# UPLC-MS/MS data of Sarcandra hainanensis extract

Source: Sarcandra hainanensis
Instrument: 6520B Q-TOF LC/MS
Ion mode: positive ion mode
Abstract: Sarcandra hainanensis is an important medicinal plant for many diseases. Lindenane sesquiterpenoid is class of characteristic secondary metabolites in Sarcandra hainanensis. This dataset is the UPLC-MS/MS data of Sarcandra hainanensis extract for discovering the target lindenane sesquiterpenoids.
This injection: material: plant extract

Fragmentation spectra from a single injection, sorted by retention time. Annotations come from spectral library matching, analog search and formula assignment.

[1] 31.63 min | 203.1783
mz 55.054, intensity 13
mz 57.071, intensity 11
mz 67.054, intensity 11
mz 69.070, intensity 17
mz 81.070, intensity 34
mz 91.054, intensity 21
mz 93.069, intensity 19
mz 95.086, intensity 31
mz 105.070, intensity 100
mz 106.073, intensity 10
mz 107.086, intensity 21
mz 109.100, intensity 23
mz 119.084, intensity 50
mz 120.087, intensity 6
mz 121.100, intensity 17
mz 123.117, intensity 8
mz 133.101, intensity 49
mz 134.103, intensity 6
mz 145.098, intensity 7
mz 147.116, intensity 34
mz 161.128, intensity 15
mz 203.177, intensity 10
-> The ion is C15H23+. (p = 1.00)

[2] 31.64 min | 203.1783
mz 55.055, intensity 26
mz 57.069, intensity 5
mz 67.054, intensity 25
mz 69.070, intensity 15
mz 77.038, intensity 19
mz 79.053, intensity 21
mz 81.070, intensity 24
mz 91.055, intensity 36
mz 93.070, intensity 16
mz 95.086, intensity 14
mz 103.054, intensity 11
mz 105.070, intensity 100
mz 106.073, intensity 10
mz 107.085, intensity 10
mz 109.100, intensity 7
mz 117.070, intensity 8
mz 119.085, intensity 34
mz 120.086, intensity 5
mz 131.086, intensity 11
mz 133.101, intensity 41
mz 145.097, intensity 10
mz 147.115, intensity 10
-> The ion is C15H23+. (p = 1.00)

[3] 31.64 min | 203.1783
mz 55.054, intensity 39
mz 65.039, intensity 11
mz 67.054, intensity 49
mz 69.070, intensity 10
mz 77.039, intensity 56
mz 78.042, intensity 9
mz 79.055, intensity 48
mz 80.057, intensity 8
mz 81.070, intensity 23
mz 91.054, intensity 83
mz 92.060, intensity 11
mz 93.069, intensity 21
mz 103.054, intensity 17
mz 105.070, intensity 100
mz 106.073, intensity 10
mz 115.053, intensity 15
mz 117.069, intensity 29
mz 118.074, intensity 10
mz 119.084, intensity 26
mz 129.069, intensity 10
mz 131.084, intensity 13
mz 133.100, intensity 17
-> The ion is C15H23+. (p = 1.00)

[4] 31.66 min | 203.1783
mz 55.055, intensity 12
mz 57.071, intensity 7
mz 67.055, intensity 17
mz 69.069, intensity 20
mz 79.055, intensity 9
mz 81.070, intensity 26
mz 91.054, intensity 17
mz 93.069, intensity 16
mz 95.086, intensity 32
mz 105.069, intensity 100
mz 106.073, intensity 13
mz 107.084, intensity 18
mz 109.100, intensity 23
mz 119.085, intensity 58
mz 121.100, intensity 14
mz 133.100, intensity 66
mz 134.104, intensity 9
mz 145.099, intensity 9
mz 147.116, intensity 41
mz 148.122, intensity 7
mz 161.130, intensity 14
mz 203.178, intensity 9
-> The ion is C15H23+. (p = 1.00)

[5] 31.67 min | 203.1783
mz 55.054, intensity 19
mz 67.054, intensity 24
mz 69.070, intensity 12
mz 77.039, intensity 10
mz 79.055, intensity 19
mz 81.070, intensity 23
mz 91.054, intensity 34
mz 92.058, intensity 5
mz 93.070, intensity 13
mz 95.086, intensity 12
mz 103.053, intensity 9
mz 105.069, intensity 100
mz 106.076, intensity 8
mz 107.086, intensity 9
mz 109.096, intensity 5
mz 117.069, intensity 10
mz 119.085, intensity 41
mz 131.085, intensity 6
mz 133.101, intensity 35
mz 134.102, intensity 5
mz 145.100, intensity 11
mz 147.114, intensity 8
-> The ion is C15H23+. (p = 1.00)

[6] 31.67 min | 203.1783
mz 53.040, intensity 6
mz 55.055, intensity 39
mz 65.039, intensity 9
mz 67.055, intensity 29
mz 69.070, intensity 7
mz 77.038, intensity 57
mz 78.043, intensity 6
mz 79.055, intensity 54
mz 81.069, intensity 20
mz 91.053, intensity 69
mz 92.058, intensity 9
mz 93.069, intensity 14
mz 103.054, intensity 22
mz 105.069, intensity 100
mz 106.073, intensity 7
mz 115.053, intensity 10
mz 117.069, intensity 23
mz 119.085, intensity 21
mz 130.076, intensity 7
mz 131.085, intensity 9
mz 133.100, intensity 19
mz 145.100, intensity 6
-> The ion is C15H23+. (p = 1.00)

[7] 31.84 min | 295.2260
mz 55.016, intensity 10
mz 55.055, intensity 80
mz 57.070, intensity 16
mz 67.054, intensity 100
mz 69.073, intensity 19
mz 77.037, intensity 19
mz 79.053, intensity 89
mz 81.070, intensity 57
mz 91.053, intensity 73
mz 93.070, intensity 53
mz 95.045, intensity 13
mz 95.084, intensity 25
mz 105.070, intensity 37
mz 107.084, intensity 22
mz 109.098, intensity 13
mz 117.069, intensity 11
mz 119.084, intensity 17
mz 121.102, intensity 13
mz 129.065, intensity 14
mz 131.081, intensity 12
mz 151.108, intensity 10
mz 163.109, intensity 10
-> Ion C18H31O3+, likely [M+H]+ of C18H30O3; structure open. (p = 0.71)

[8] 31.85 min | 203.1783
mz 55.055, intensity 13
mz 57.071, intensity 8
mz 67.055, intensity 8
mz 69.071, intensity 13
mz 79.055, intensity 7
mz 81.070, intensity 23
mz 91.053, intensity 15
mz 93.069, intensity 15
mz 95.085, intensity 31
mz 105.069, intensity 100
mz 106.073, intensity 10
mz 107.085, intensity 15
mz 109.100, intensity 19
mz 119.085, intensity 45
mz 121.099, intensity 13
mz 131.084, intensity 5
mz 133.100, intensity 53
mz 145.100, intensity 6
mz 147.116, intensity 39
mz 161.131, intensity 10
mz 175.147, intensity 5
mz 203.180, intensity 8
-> The ion is C15H23+. (p = 1.00)

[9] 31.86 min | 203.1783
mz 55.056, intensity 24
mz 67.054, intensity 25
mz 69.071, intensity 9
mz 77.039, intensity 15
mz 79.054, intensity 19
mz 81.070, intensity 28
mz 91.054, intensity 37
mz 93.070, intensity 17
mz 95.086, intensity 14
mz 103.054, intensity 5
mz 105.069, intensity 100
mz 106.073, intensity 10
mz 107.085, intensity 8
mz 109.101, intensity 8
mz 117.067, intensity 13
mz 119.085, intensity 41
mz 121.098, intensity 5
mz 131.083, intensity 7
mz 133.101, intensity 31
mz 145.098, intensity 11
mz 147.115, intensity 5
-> The ion is C15H23+. (p = 1.00)

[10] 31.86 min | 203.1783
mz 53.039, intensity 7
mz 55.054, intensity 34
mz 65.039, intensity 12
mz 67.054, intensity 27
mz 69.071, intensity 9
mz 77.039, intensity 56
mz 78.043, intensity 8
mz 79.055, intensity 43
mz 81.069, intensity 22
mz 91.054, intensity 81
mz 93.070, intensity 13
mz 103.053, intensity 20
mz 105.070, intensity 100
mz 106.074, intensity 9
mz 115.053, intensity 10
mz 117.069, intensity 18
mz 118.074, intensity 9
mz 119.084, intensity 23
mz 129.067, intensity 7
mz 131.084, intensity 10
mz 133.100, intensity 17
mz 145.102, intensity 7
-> The ion is C15H23+. (p = 1.00)

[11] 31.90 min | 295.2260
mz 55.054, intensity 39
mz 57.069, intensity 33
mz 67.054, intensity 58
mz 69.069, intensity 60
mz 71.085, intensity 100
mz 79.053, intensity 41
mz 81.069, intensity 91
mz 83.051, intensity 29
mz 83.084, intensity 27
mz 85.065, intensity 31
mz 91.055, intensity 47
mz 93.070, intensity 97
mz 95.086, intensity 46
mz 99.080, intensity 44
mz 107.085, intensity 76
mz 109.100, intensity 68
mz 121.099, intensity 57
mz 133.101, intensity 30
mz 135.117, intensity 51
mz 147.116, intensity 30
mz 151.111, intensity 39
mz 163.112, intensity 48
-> Best ion formula, uncertain: C18H31O3+. (p = 0.80)

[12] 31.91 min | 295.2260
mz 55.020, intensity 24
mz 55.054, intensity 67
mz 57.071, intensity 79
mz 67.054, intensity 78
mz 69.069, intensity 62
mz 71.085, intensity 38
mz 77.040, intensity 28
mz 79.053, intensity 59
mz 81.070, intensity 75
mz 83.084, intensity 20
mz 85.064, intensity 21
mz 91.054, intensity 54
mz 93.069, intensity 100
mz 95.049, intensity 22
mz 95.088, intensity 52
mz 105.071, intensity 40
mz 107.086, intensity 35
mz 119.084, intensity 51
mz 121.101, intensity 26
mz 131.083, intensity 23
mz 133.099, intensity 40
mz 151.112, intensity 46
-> Best ion formula, uncertain: C18H31O3+. (p = 0.79)

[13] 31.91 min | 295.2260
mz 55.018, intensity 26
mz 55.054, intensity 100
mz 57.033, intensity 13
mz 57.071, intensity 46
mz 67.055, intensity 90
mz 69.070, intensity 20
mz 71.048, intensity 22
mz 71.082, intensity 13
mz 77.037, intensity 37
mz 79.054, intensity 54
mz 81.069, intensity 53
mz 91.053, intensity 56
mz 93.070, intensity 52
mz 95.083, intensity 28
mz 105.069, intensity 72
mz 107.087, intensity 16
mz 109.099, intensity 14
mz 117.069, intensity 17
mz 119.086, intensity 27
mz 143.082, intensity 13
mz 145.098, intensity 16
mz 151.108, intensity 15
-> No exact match. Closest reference: FA 18:4 ([M+H]+ 277.2162), shifted by +18.0106 (+H2O). 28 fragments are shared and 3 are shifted. That gives C18H31O3+. Probably water added: a hydrated form, or a less dehydrated ion of the same compound; the site is not known. The formula is firmer than the structure.

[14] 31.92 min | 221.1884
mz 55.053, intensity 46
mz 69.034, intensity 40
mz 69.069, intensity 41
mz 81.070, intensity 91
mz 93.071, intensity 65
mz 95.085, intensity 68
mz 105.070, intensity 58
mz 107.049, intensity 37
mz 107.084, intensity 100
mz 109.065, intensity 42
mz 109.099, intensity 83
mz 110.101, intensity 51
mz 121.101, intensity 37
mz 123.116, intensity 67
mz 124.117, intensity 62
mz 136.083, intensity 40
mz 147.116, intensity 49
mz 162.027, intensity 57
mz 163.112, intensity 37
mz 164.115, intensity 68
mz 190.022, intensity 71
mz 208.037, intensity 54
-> The ion is C15H25O+. (p = 0.99).
Possible structures for C15H24O [M+H]+ (probability): b-Caryophyllene oxide, C=C1CCC2OC2(C)CCC2C1CC2(C)C (0.30) | other (0.70)

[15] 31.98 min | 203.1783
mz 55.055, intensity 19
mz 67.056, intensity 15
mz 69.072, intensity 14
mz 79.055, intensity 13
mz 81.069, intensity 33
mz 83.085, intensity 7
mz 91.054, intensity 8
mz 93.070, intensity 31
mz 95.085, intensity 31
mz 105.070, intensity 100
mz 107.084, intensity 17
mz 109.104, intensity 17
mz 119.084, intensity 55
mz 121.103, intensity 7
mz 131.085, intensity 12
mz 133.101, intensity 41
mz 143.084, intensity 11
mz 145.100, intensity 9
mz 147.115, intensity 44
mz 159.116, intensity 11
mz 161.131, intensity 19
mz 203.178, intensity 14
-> The ion is C15H23+. (p = 1.00)

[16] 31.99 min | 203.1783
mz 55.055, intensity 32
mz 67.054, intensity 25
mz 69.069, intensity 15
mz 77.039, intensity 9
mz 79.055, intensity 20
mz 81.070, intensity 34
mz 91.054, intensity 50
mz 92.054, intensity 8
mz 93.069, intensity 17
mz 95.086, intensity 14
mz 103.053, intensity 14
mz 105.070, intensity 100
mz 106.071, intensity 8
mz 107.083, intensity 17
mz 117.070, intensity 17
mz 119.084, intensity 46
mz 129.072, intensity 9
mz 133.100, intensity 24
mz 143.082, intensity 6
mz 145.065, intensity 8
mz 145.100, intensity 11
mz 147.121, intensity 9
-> The ion is C15H23+. (p = 1.00)

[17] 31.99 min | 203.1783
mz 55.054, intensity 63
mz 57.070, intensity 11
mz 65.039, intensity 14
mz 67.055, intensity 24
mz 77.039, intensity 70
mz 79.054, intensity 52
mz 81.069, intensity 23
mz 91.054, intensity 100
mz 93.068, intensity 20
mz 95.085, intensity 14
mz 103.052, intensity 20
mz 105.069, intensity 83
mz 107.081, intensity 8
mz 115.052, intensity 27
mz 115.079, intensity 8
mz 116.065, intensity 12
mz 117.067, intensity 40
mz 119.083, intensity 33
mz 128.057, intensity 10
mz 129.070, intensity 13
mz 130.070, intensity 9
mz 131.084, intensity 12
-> The ion is C15H23+. (p = 1.00)

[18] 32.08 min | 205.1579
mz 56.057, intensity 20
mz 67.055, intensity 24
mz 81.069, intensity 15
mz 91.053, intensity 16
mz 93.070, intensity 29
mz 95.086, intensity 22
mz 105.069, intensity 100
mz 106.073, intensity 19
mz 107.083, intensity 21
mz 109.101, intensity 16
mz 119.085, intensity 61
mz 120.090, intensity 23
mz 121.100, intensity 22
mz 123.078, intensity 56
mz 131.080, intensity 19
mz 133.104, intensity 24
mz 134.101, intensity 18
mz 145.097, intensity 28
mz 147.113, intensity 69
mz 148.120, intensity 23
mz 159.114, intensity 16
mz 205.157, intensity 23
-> The ion is C14H21O+. (p = 0.98).
Possible structures for C14H20O [M+H]+ (probability): CC(=O)C=CC=C1C2CCC(C2)C1(C)C (0.10) | CC12CCC(=O)C=C1CC1C(C2)C1(C)C (0.07) | other (0.83)

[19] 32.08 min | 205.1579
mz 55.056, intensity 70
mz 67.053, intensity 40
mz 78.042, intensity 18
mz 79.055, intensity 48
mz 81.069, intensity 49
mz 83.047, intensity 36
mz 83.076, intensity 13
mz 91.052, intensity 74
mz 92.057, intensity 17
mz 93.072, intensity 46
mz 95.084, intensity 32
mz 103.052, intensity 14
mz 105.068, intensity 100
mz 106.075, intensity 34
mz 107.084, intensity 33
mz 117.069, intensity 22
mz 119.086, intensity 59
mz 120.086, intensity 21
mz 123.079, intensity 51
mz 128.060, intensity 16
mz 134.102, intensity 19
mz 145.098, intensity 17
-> The ion is C14H21O+. (p = 1.00)

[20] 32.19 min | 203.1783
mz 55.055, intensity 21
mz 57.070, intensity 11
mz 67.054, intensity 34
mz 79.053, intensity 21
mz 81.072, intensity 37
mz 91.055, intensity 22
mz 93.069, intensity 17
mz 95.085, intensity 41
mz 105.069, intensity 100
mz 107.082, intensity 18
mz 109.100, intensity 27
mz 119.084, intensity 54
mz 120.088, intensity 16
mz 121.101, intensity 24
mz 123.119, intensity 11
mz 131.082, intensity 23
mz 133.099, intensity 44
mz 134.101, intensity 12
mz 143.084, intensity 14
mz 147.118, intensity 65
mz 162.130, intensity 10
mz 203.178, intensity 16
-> The ion is C15H23+. (p = 1.00)

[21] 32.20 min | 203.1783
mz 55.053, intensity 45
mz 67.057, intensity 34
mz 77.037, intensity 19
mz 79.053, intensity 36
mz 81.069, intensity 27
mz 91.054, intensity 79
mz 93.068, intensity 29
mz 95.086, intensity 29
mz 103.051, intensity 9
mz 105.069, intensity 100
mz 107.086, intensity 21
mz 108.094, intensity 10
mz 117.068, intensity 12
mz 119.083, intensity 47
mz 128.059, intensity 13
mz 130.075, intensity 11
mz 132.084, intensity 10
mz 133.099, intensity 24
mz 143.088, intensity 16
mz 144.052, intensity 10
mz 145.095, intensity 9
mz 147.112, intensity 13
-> The ion is C15H23+. (p = 1.00)

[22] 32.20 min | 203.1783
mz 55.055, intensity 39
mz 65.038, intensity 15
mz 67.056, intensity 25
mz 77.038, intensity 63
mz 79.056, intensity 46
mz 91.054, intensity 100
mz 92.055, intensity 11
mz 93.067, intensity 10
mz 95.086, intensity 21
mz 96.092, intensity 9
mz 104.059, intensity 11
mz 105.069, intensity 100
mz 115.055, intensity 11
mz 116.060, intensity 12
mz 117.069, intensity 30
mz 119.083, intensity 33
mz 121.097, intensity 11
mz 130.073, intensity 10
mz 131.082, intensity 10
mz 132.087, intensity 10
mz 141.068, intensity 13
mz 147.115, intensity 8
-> The ion is C15H23+. (p = 1.00)

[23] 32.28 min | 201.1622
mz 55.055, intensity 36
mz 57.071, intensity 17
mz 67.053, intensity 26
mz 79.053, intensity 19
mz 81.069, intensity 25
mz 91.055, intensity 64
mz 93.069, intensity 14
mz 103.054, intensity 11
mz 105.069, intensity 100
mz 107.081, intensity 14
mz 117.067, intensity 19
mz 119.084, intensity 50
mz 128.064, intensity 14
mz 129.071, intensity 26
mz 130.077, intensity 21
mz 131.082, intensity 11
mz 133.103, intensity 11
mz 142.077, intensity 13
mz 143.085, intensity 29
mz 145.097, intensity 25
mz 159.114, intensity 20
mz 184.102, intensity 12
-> The ion is C15H21+. (p = 0.97)

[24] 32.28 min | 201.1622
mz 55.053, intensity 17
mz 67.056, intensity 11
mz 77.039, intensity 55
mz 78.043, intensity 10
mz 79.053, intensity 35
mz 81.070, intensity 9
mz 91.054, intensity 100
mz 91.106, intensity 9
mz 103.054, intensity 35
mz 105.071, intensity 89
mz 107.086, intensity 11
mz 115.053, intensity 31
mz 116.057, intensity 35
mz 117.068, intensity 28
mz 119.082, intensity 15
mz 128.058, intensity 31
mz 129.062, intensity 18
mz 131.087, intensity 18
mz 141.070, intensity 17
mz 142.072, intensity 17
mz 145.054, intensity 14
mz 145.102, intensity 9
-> The ion is C15H21+. (p = 0.96)

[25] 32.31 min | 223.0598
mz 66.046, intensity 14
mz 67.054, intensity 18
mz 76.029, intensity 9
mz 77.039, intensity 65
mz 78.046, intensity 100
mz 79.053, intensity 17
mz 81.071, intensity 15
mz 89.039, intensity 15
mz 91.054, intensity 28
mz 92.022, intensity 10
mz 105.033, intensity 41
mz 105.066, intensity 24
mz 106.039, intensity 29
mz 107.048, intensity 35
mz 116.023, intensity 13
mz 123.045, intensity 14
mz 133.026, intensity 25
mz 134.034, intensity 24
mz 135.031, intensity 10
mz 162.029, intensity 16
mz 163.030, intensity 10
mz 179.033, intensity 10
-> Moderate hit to Isofraxidin, COc1cc2ccc(=O)oc2c(OC)c1O; C11H10O5 as [M+H]+. The formula is firmer than the structure. Could also be Fraxidin (COc1cc2ccc(=O)oc2c(O)c1OC). (Phenylpropanoids and polyketides > Coumarins and derivatives)
